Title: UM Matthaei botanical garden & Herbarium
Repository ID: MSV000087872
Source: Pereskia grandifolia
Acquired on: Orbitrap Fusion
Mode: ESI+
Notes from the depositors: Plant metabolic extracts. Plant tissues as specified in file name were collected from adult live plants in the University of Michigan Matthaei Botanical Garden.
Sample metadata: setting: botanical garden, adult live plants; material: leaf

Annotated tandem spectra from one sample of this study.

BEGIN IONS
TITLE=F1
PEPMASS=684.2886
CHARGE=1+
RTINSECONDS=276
52.980 3
57.034 3
71.050 20 C4H7O+
85.029 36 C4H5O2+
87.045 3
129.055 18 C6H9O3+
131.050 5
137.060 83 C8H9O2+
160.937 4
161.061 11 C10H9O2+
163.076 34 C10H11O2+
175.075 100 C11H11O2+
187.076 6 C12H11O2+
193.086 5 C11H13O3+
199.076 5 C13H11O2+
201.092 4
266.248 4 C17H32NO+
279.104 8
291.103 14 C19H15O3+
292.111 4
311.127 46 C19H19O4+
314.331 3
323.128 50 C20H19O4+
325.144 14 C20H21O4+
335.128 4 C21H19O4+
341.139 5 C20H21O5+
END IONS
Ion C32H46NO15+, likely [M+NH4]+ of C32H42O15; structure open. Class: 2-arylbenzofuran flavonoids. Confidence 0.98.
Structure candidates for C32H42O15 [M+NH4]+, most likely first: 0.06 COc1cc(C2Oc3c(OC)cc(C=CCOC4OC(COC5OC(C)C(O)C(O)C5O)C(O)C(O)C4O)cc3C2CO)ccc1O (in silico); 0.04 COc1cc(C2Oc3c(OC)cc(C=CCOC4OC(CO)C(O)C(O)C4O)cc3C2COC2OC(C)C(O)C(O)C2O)ccc1O (in silico); 0.90 something else

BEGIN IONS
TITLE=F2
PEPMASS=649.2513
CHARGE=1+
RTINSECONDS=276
71.050 46 C4H7O+
82.871 7
85.029 82 C4H5O2+
99.987 6
129.055 16 C6H9O3+
137.060 100 C8H9O2+
161.060 22 C10H9O2+
163.075 34 C10H11O2+
173.023 7
175.075 99 C11H11O2+
187.076 8 C12H11O2+
199.076 19 C13H11O2+
201.091 8 C13H13O2+
204.916 7
291.102 24 C19H15O3+
292.110 7
311.127 45 C19H19O4+
323.128 74 C20H19O4+
325.142 12
336.411 15
434.743 8
END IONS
The ion is C32H41O14+. Confidence 1.00.

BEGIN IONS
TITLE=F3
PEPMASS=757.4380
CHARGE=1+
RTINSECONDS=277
69.070 4
85.029 11 C4H5O2+
97.029 4 C5H5O2+
109.065 5 C7H9O+
115.075 14 C6H11O2+
127.039 4
143.086 6 C11H11+
145.049 6 C6H9O4+
145.101 4
147.117 15 C11H15+
157.101 3
167.106 5 C10H15O2+
171.117 3
253.195 44 C19H25+
271.205 100 C19H27O+
273.222 5 C19H29O+
283.241 4
289.216 47 C19H29O2+
299.200 4 C20H27O2+
397.308 5
415.248 10 C25H35O5+
415.320 4
433.261 3
433.331 4
451.269 93 C25H39O7+
451.332 5
595.383 16 C33H55O9+
757.427 5
END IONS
Ion C39H65O14+, likely [M+H]+ of C39H64O14; structure open. Class: Steroids and steroid derivatives. Confidence 0.96.

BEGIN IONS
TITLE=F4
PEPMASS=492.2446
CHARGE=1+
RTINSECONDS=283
85.029 14 C4H5O2+
87.008 4
97.029 5 C5H5O2+
97.065 6 C6H9O+
99.044 3
105.019 17 C3H5O4+
107.086 2
109.028 3
109.065 4 C7H9O+
109.101 4
115.076 10 C6H11O2+
121.101 5 C9H13+
127.039 13 C6H7O3+
133.101 16 C10H13+
145.050 7 C6H9O4+
147.117 14 C11H15+
153.091 9 C9H13O2+
159.029 3
163.148 5 C12H19+
165.127 6 C11H17O+
173.133 18 C13H17+
175.148 2
191.143 39 C13H19O+
209.153 100 C13H21O2+
227.164 72 C13H23O3+
231.050 5 C9H11O7+
336.331 3
475.217 3
END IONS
Ion C22H38NO11+, likely [M+NH4]+ of C22H34O11; structure open. Confidence 0.98.

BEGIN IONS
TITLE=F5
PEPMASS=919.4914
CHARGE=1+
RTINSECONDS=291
69.070 7 C5H9+
85.029 26 C4H5O2+
97.029 5 C5H5O2+
115.076 15 C6H11O2+
145.049 18 C6H9O4+
157.102 6 C12H13+
162.041 5
167.106 7 C10H15O2+
253.195 51 C19H25+
271.206 100 C19H27O+
276.293 5
283.241 16
289.216 58 C19H29O2+
293.797 6
301.252 7 C21H33O+
382.321 5
397.309 15
415.321 21 C27H43O3+
433.259 11 C25H37O6+
433.331 42 C27H45O4+
451.269 16 C25H39O7+
482.480 6
577.366 6
595.383 17 C33H55O9+
611.011 5
690.916 7
757.432 13
838.693 8
END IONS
The ion is C45H75O19+. Class: Steroids and steroid derivatives. Confidence 0.99.
Structure candidates for C45H74O19 [M+H]+, most likely first: 0.04 CC(CCC1(O)OC2CC3C4CC=C5CC(OC6OC(CO)C(OC7OC(CO)C(O)C(O)C7O)C(O)C6O)CCC5(C)C4CCC3(C)C2C1C)COC1OC(CO)C(O)C(O)C1O; 0.04 Melongoside O, CC(CCC1(O)OC2CC3C4CC=C5CC(OC6OC(CO)C(O)C(OC7OC(CO)C(O)C(O)C7O)C6O)CCC5(C)C4CCC3(C)C2C1C)COC1OC(CO)C(O)C(O)C1O; 0.03 CC(CCC1(O)OC2CC3C4CC=C5CC(OC6OC(CO)C(O)C(O)C6OC6OC(CO)C(O)C(O)C6O)CCC5(C)C4CCC3(C)C2C1C)COC1OC(CO)C(O)C(O)C1O; 0.89 something else

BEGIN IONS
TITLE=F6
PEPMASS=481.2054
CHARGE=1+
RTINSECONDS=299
151.075 7 C9H11O2+
245.065 7
271.041 3
289.053 63 C9H14NaO9+
395.109 4
395.202 3
419.204 5 C21H32NaO7+
437.217 23
463.193 21 C22H32NaO9+
481.205 100 C22H34NaO10+ precursor
END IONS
Ion C22H34NaO10+, likely [M+Na]+ of C22H34O10; structure open. Confidence 0.99.
Structure candidates for C22H34O10 [M+Na]+, most likely first: 0.10 CC1=CC(O)CC(C)(C)C1C=CC(C)OC1OC(COC(=O)CC(=O)O)C(O)C(O)C1O (in silico); 0.04 CC1=C(C=CC(C)O)C(C)(C)CC(OC2OC(COC(=O)CC(=O)O)C(O)C(O)C2O)C1 (in silico); 0.86 something else

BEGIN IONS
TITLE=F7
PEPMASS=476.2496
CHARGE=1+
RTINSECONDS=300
95.086 7 C7H11+
114.855 5
127.039 7 C6H7O3+
133.101 5 C10H13+
145.050 7 C6H9O4+
175.148 100 C13H19+
193.159 12 C13H21O+
228.102 12 C14H14NO2+
230.773 5
END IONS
Ion C22H38NO10+, likely [M+NH4]+ of C22H34O10; structure open. Confidence 0.92.
Structure candidates for C22H34O10 [M+NH4]+, most likely first: 0.26 CC1=CC(=O)CC(C)(C)C1CCC(C)OC1OC(COC(=O)CC(=O)O)C(O)C(O)C1O; 0.74 something else

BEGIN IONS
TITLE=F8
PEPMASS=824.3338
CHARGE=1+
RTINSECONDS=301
58.982 5
93.034 8 C6H5O+
106.041 6
130.118 6
149.059 11 C9H9O2+
167.071 13 C9H11O3+
177.054 24 C10H9O3+
181.049 19 C9H9O4+
181.086 13 C10H13O3+
191.070 54 C11H11O3+
192.239 6
209.081 100 C11H13O4+
235.098 6
263.092 15 C14H15O5+
336.335 8
336.402 17
385.129 9 C21H21O7+
417.153 22
663.869 7
686.357 6
792.201 7
END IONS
Ion C39H54NO18+, likely [M+NH4]+ of C39H50O18; structure open. Class: Lignan glycosides. Confidence 0.95.
Structure candidates for C39H50O18 [M+NH4]+, most likely first: 0.09 COc1cc(C2OCC3C(c4cc(OC)c(OC(CO)C(O)c5cc(OC)c(OC6OC(CO)C(O)C(O)C6O)c(OC)c5)c(OC)c4)OCC23)cc(OC)c1O; 0.07 COc1cc(C(O)C(CO)Oc2c(OC)cc(C3OCC4C(c5cc(OC)c(OC6OC(CO)C(O)C(O)C6O)c(OC)c5)OCC34)cc2OC)cc(OC)c1O; 0.84 something else

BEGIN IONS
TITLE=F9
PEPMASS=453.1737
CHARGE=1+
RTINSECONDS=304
95.086 2 C7H11+
119.875 2
183.221 2
185.040 2
189.164 2 C14H21+
203.052 15 C6H12NaO6+
247.131 4 C13H20NaO3+
273.109 2 C14H18NaO4+
291.120 25 C14H20NaO5+
409.182 13 C19H30NaO8+
453.172 100 C20H30NaO10+ precursor
END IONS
Ion C20H30NaO10+, likely [M+Na]+ of C20H30O10; structure open. Confidence 0.98.

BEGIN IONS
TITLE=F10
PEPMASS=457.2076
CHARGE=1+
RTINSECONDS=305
83.050 5 C5H7O+
85.029 6 C4H5O2+
95.086 10 C7H11+
99.081 7 C6H11O+
107.086 14 C8H11+
109.101 11 C8H13+
121.101 13 C9H13+
125.096 10 C8H13O+
127.039 7 C6H7O3+
133.101 7 C10H13+
135.081 8 C9H11O+
135.116 4
137.096 8 C9H13O+
139.112 5 C9H15O+
147.117 6 C11H15+
149.096 8 C10H13O+
149.133 11 C11H17+
151.112 50 C10H15O+
163.148 15 C12H19+
165.127 4 C11H17O+
173.132 20 C13H17+
191.143 100 C13H19O+
207.809 4
209.154 98 C13H21O2+
END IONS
The ion is C22H33O10+. Confidence 0.95.

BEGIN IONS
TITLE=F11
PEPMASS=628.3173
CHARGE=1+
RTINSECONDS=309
69.034 10 C4H5O+
75.045 4
81.070 63 C6H9+
85.029 20 C4H5O2+
87.045 27 C4H7O2+
95.086 8 C7H11+
97.029 27 C5H5O2+
115.039 92 C5H7O3+
119.156 4
127.039 8 C6H7O3+
133.050 100 C5H9O4+
135.130 4
137.133 27 C10H17+
145.050 18 C6H9O4+
163.060 7 C6H11O5+
221.744 4
259.083 9
295.102 8 C11H19O9+
391.367 5
459.276 5
END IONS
Ion C27H50NO15+, likely [M+NH4]+ of C27H46O15; structure open. Confidence 0.99.

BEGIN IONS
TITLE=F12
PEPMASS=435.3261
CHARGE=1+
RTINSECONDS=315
95.086 5 C7H11+
107.086 6 C8H11+
119.086 6 C9H11+
121.101 6 C9H13+
135.117 6 C10H15+
145.101 4 C11H13+
147.117 5 C11H15+
149.132 14 C11H17+
159.116 4 C12H15+
161.132 16 C12H17+
163.148 7 C12H19+
173.133 4 C13H17+
175.148 10 C13H19+
177.164 9 C13H21+
187.148 6 C14H19+
189.164 14 C14H21+
199.148 5 C15H19+
201.164 13 C15H21+
213.164 7 C16H21+
215.179 6 C16H23+
227.179 5 C17H23+
241.195 8 C18H25+
253.195 5 C19H25+
273.184 4 C18H25O2+
299.201 7 C20H27O2+
313.216 4 C21H29O2+
389.320 12 C29H41+
435.325 100 C30H43O2+ precursor
END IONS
The ion is C30H43O2+. Confidence 1.00.

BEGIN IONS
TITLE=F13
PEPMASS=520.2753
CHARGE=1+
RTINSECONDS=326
87.045 5 C4H7O2+
97.029 6 C5H5O2+
109.065 46 C7H9O+
109.102 5 C8H13+
115.039 12 C5H7O3+
123.081 6 C8H11O+
133.049 15 C5H9O4+
133.102 4 C10H13+
135.080 14 C9H11O+
146.083 3
169.787 4
173.132 12 C13H17+
191.143 77 C13H19O+
209.154 100 C13H21O2+
END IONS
The ion is C24H42NO11+. Class: Fatty Acyls. Confidence 1.00.

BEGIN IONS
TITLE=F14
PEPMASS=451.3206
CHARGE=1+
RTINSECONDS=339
71.050 9 C4H7O+
95.086 4 C7H11+
109.101 4 C8H13+
175.148 12 C13H19+
199.148 5 C15H19+
281.991 4
285.953 4
293.227 7 C22H29+
295.243 5 C22H31+
339.232 100 C23H31O2+
381.275 5
387.303 11
405.316 13 C29H41O+
407.330 9 C29H43O+
433.310 25 C30H41O2+
451.320 57 C30H43O3+ precursor
END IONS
Tentative composition C30H43O3+. Confidence 0.70.

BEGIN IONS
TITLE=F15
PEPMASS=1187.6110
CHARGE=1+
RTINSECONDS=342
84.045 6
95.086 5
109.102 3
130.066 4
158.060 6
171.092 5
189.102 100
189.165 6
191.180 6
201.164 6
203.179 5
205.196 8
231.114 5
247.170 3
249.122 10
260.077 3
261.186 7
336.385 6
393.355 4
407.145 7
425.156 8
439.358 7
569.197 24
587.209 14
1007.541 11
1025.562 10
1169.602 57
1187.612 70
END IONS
Not annotated.

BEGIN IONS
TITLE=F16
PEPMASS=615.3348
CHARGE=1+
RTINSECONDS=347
95.086 1
119.086 1
133.101 1
147.117 1
189.163 2
191.179 7 C14H23+
201.164 1
203.180 6 C15H23+
205.195 1
217.195 1
227.053 1
245.063 14 C8H14NaO7+
247.167 1
249.184 1
271.042 1
289.053 56 C9H14NaO9+
349.271 10 C20H38NaO3+
367.282 18 C20H40NaO4+
393.352 1
409.292 1
411.362 1
439.356 2
529.335 6 C26H50NaO9+
553.334 1
569.387 1
571.345 32 C28H52NaO10+
597.325 2
615.334 100 C29H52NaO12+ precursor
END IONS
Ion C29H52NaO12+, likely [M+Na]+ of C29H52O12; structure open. Confidence 0.90.

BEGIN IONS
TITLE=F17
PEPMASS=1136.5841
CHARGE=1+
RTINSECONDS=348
85.029 46 C4H5O2+
91.039 5 C3H7O3+
95.086 8 C7H11+
97.029 15 C5H5O2+
109.102 5 C8H13+
127.039 27 C6H7O3+
135.117 5 C10H15+
141.018 53 C6H5O4+
145.050 87 C6H9O4+
149.133 7 C11H17+
159.029 19 C6H7O5+
163.060 55 C6H11O5+
177.039 5 C6H9O6+
189.163 9 C14H21+
191.179 33 C14H23+
201.164 11 C15H21+
203.180 22 C15H23+
205.195 22 C15H25+
217.195 6 C16H25+
235.169 7 C15H23O2+
247.169 18 C16H23O2+
249.184 5 C16H25O2+
261.185 7 C17H25O2+
321.082 35 C12H17O10+
325.112 11 C12H21O10+
339.092 5 C12H19O11+
393.350 13 C29H45+
439.357 100 C30H47O2+
END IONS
Ion C54H90NO24+, likely [M+NH4]+ of C54H86O24; structure open. Class: Prenol lipids. Confidence 1.00.
Structure candidates for C54H86O24 [M+NH4]+, most likely first: 0.09 Calendulaglycoside A, CC1(C)CCC2(C(=O)OC3OC(CO)C(O)C(O)C3O)CCC3(C)C(=CCC4C5(C)CCC(OC6OC(C(=O)O)C(O)C(OC7OC(CO)C(O)C(O)C7O)C6OC6OC(CO)C(O)C(O)C6O)C(C)(C)C5CCC43C)C2C1; 0.05 CC1(C)CCC2(C(=O)OC3OC(COC4OC(CO)C(O)C(O)C4O)C(O)C(O)C3O)CCC3(C)C(=CCC4C5(C)CCC(OC6OC(C(=O)O)C(O)C(OC7OC(CO)C(O)C(O)C7O)C6O)C(C)(C)C5CCC43C)C2C1; 0.86 something else

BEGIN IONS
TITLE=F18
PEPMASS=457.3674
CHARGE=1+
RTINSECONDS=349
95.086 23 C7H11+
107.086 8 C8H11+
109.102 19 C8H13+
119.086 10 C9H11+
121.102 14 C9H13+
123.117 10 C9H15+
133.102 7 C10H13+
135.117 15 C10H15+
147.117 7 C11H15+
149.133 14 C11H17+
161.133 8 C12H17+
163.148 34 C12H19+
177.165 18 C13H21+
187.148 8 C14H19+
189.164 35 C14H21+
191.179 83 C14H23+
203.179 84 C15H23+
205.196 19 C15H25+
207.175 7 C14H23O+
217.196 19 C16H25+
221.191 13
231.211 20 C17H27+
235.168 23
249.185 49 C16H25O2+
393.354 14
411.362 100 C29H47O+
439.358 54 C30H47O2+
457.367 90 C30H49O3+ precursor
END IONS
Ion C30H49O3+, likely [M+H]+ of C30H48O3; structure open. Class: Prenol lipids. Confidence 0.94.
Structure candidates for C30H48O3 [M+H]+, most likely first: 0.30 Oleanolic acid, CC1(C)CCC2(C(=O)O)CCC3(C)C(=CCC4C5(C)CCC(O)C(C)(C)C5CCC43C)C2C1; 0.15 Ursolic acid, CC1CCC2(C(=O)O)CCC3(C)C(=CCC4C5(C)CCC(O)C(C)(C)C5CCC43C)C2C1C; 0.08 CC(C)=C1CCC2(C(=O)O)CCC3(C)C(CCC4C5(C)CCC(O)C(C)(C)C5CCC43C)C12; 0.04 28-oxoallobetulin, CC1(C)CCC23CCC4(C)C(CCC5C6(C)CCC(O)C(C)(C)C6CCC54C)C2C1OC3=O; 0.03 Maprounic acid, CC1(C)CCC2(C(=O)O)CC=C3C(C)(CCC4C3(C)CCC3C(C)(C)C(O)CCC43C)C2C1; 0.40 something else

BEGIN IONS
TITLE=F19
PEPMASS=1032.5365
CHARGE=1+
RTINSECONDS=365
85.029 3
95.086 5 C7H11+
109.102 4 C8H13+
119.086 5 C9H11+
135.117 4 C10H15+
141.018 4 C6H5O4+
145.050 5 C6H9O4+
149.133 4 C11H17+
163.148 4 C12H19+
175.148 3
177.164 4 C13H21+
187.148 9 C14H19+
189.164 11 C14H21+
191.179 63 C14H23+
199.149 6 C15H19+
201.164 15 C15H21+
203.179 14 C15H23+
205.195 6 C15H25+
217.194 5 C16H25+
233.153 6 C15H21O2+
247.168 8
391.336 100 C29H43+
409.345 6 C29H45O+
419.327 3
437.341 39 C30H45O2+
451.357 21 C31H47O2+
479.351 9 C32H47O3+
497.362 41 C32H49O4+
END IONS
Ion C50H82NO21+, likely [M+NH4]+ of C50H78O21; structure open. Confidence 0.99.

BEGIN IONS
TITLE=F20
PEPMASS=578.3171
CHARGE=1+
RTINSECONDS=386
69.034 3
81.071 6 C6H9+
85.029 63 C4H5O2+
91.039 6 C3H7O3+
95.014 2
95.086 18 C7H11+
97.029 24 C5H5O2+
99.044 2
99.081 5 C6H11O+
103.039 2
107.086 2
109.029 3
109.101 20 C8H13+
121.101 4 C9H13+
123.117 6 C9H15+
127.039 38 C6H7O3+
135.117 9 C10H15+
141.018 76 C6H5O4+
145.050 100 C6H9O4+
149.132 53 C11H17+
159.029 22 C6H7O5+
163.060 39 C6H11O5+
163.149 3
177.039 5 C6H9O6+
205.195 69 C15H25+
223.118 2
223.205 5 C15H27O+
321.082 5 C12H17O10+
END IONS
Ion C27H48NO12+, likely [M+NH4]+ of C27H44O12; structure open. Confidence 0.98.

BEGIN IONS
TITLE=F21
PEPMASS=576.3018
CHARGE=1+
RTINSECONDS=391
67.055 10 C5H7+
69.071 9 C5H9+
79.055 5 C6H7+
81.070 54 C6H9+
85.029 74 C4H5O2+
91.040 5 C3H7O3+
91.055 7 C7H7+
93.070 31 C7H9+
95.086 75 C7H11+
97.029 19 C5H5O2+
105.070 69 C8H9+
107.086 69 C8H11+
109.101 66 C8H13+
119.086 40 C9H11+
121.101 37 C9H13+
123.117 20 C9H15+
127.039 37 C6H7O3+
133.101 33 C10H13+
135.117 14 C10H15+
141.018 85 C6H5O4+
145.050 82 C6H9O4+
147.117 100 C11H15+
159.029 20 C6H7O5+
161.133 26 C12H17+
163.060 29 C6H11O5+
175.147 9 C13H19+
177.040 4 C6H9O6+
203.179 65 C15H23+
END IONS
Ion C27H46NO12+, likely [M+NH4]+ of C27H42O12; structure open. Confidence 0.99.

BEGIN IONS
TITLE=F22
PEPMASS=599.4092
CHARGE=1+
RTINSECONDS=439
93.071 12 C7H9+
107.086 19 C8H11+
109.101 13 C8H13+
119.086 14 C9H11+
121.101 21 C9H13+
133.101 11 C10H13+
143.086 12 C11H11+
145.101 19 C11H13+
151.076 14 C9H11O2+
157.102 12 C12H13+
159.116 11 C12H15+
161.097 10 C11H13O+
165.091 31 C10H13O2+
167.106 14 C10H15O2+
169.102 10 C13H13+
171.117 14 C13H15+
173.132 10 C13H17+
183.117 11 C14H15+
197.132 12 C15H17+
203.143 13 C14H19O+
207.138 12 C13H19O2+
209.133 11 C16H17+
221.134 11
221.153 65 C14H21O2+
233.154 21 C15H21O2+
281.191 19 C20H25O+
507.347 83 C33H47O4+
599.409 100 C40H55O4+ precursor
END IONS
The ion is C40H55O4+. Class: Prenol lipids. Confidence 0.95.
